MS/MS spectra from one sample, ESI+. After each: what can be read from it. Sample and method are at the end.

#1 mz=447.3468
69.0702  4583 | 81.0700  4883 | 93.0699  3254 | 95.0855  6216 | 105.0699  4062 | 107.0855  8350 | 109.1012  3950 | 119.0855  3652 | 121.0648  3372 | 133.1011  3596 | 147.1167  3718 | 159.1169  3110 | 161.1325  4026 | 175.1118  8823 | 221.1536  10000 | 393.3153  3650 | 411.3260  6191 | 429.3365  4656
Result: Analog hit: cholestan-6-oxo-3,5-diol (LMST01010126) | CC(C)CCCC(C)C1CCC2C3CC(=O)C4(O)CC(O)CCC4(C)C3CCC12C | [M+H-H2O]+ | delta +46.0055 | +CH2O2. Ion formula C28H47O4+. The link is tentative. RT 381 s.

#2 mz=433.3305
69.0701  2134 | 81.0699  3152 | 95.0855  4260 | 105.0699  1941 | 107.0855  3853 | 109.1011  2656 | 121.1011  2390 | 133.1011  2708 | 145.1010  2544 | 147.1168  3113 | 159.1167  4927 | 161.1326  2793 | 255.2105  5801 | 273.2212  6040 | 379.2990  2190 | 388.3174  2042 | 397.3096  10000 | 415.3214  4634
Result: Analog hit: Deoxycholic acid | CC(CCC(=O)O)C1CCC2C3CCC4CC(O)CCC4(C)C3CC(O)C12C | [M+H-H2O]+ | delta +58.0419 | +C3H6O. Ion formula C27H45O4+. The scaffold is a hypothesis. RT 383 s.

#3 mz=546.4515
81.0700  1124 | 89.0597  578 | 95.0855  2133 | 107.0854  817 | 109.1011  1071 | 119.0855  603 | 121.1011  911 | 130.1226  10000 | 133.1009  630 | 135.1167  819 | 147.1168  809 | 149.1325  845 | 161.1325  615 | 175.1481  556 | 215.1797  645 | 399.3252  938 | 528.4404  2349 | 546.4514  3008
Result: Best ion formula, uncertain: C34H60NO4+. RT 388 s.

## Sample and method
Source given for the study: environmental samples
Instrument: Q Exactive
Sample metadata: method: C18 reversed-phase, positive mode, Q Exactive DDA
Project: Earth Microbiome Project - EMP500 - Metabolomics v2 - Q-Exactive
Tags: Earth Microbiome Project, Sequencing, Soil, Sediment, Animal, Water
